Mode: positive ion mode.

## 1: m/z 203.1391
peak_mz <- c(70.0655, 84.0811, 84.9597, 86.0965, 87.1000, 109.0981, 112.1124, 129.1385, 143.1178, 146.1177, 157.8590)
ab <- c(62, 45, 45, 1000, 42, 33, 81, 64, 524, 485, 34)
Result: Peaks explained: 146.1177 C7H16NO2+, 143.1178 C7H15N2O+, 112.1124 C7H14N+, 86.0965 C5H12N+. Composition C9H19N2O3+; not identified further. RT = 1.6 min

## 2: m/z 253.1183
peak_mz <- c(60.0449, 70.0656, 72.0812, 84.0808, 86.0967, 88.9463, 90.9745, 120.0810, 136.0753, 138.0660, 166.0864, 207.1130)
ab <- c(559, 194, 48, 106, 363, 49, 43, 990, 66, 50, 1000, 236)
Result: Main product ions: 166.0864 C9H12NO2+, 120.0810 C8H10N+, 60.0449 C2H6NO+. C12H16N2O4, [M+H]+: Ser-phe or an isomer (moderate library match). NC(CO)C(=O)NC(Cc1ccccc1)C(=O)O. RT = 1.3 min

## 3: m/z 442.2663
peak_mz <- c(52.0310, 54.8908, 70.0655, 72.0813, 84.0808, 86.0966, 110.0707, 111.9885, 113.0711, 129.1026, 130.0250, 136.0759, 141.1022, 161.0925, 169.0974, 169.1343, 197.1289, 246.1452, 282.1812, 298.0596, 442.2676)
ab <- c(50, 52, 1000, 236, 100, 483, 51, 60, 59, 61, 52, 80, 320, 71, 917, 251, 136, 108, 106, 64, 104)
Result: Assigned ions: 169.1343 C9H17N2O+, 169.0974 C8H13N2O2+, 141.1022 C7H13N2O+, 86.0966 C5H12N+, 72.0813 C4H10N+, 70.0655 C4H8N+. Ion C20H36N5O6+, likely [M+H]+ of C20H35N5O6; structure open. RT = 1.5 min.
Chance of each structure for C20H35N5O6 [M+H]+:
  CC(C)CC(NC(=O)C(C)NC(=O)C1CCCN1)C(=O)NC(C)C(=O)NC(C)C(=O)O (in silico), p=11%
  CCC(C)C(NC(=O)C(C)NC(=O)C1CCCN1)C(=O)NC(C)C(=O)NC(C)C(=O)O (in silico), p=5%
  not listed, p=84%

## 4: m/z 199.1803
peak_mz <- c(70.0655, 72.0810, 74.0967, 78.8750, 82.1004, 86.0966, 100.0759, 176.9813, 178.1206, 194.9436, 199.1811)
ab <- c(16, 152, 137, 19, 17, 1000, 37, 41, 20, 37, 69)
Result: Assigned ions: 86.0966 C5H12N+, 72.0810 C4H10N+. Composition C11H23N2O+; not identified further. RT = 1.3 min

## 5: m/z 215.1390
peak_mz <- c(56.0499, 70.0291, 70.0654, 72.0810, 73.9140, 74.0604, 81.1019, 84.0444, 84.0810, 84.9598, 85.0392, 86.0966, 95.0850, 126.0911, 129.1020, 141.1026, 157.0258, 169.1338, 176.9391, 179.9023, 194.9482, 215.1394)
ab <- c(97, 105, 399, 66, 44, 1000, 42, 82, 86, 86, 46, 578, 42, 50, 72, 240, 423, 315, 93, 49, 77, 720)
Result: Composition C10H19N2O3+; not identified further. RT = 1.4 min

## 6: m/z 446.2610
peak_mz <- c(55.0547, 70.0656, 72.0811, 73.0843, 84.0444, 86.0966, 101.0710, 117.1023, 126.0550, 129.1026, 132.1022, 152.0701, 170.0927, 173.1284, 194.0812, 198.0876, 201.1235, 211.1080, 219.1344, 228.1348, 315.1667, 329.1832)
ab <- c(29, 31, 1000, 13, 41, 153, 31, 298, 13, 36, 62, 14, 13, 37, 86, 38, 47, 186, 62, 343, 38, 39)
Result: Ion C19H36N5O7+, likely [M+H]+ of C19H35N5O7; structure open. RT = 1.5 min.
Chance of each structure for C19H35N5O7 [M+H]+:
  CC(C)CC(NC(=O)C(CO)NC(=O)C(CCC(N)=O)NC(=O)C(N)C(C)C)C(=O)O (in silico), p=10%
  CCC(C)C(NC(=O)C(CO)NC(=O)C(CCC(N)=O)NC(=O)C(N)C(C)C)C(=O)O (in silico), p=5%
  not listed, p=85%

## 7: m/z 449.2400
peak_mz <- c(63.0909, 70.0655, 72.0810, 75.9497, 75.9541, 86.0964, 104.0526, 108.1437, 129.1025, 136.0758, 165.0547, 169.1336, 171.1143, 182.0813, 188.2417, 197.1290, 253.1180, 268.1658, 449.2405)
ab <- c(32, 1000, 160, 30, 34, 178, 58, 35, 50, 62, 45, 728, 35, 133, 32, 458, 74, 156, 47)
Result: Peaks explained: 197.1290 C10H17N2O2+, 169.1336 C9H17N2O+, 86.0964 C5H12N+, 70.0655 C4H8N+. Ion C22H33N4O6+, likely [M+H]+ of C22H32N4O6; structure open. RT = 1.5 min.
Chance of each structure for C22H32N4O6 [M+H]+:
  CC(NC(=O)C(NC(=O)C1CCCN1)C(C)C)C(=O)NC(Cc1ccc(O)cc1)C(=O)O (in silico), p=22%
  not listed, p=78%

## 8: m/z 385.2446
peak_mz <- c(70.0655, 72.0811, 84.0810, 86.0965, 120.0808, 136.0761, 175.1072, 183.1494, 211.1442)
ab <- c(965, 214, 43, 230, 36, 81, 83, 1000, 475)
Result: Main product ions: 211.1442 C11H19N2O2+, 183.1494 C10H19N2O+, 86.0965 C5H12N+, 70.0655 C4H8N+. Ion C18H33N4O5+, likely [M+H]+ of C18H32N4O5; structure open. Class: Polypeptides. RT = 1.6 min.
Chance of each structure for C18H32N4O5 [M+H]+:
  CCC(C)C(NC(=O)C1CCCN1)C(=O)NC(C(=O)NCC(=O)O)C(C)C (in silico), p=14%
  CC(C)CC(NC(=O)C1CCCN1)C(=O)NC(C(=O)NCC(=O)O)C(C)C (in silico), p=7%
  not listed, p=79%

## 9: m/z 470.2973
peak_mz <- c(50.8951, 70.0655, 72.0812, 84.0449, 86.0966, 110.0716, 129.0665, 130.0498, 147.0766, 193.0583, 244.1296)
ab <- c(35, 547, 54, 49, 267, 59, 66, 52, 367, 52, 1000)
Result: Composition C22H40N5O6+; not identified further. Class: Polypeptides. RT = 1.5 min

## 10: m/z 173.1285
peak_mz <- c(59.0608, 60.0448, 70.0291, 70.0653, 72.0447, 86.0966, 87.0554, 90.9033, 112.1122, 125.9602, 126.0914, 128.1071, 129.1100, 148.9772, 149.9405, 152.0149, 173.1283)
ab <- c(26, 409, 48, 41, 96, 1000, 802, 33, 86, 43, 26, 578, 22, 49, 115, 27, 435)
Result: Assigned ions: 128.1071 C7H14NO+, 87.0554 C3H7N2O+, 86.0966 C5H12N+, 60.0448 C2H6NO+. Composition C8H17N2O2+; not identified further. May be an in-source fragment. RT = 1.4 min

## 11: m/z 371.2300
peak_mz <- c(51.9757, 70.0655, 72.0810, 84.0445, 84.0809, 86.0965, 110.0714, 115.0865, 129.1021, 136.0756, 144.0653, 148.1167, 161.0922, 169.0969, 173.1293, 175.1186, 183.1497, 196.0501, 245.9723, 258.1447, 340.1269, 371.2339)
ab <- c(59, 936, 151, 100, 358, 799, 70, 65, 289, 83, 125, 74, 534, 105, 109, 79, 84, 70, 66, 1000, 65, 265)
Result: Ion C17H31N4O5+, likely [M+H]+ of C17H30N4O5; structure open. Class: Carboxylic acids and derivatives. RT = 1.4 min

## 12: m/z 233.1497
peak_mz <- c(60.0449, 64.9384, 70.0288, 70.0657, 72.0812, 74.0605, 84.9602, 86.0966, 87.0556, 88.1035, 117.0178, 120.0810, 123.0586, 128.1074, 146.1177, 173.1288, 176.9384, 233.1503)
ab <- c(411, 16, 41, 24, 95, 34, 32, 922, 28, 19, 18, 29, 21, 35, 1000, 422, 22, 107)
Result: Assigned ions: 173.1288 C8H17N2O2+, 146.1177 C7H16NO2+, 86.0966 C5H12N+. Ion C10H21N2O4+, likely [M+H]+ of C10H20N2O4; structure open. RT = 1.4 min.
Chance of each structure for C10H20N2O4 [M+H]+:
  CCC(C)C(NC(=O)C(N)CO)C(=O)OC (in silico), p=12%
  not listed, p=88%

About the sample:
Source: Mus musculus
MS platform: Q Exactive
Preparation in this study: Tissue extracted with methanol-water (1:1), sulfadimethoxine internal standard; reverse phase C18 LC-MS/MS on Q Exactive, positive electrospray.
Material: stomach
Extract: methanol-water (1:1)
Method: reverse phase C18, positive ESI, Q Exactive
Study: ABX 3D Mouse Plates 1-16
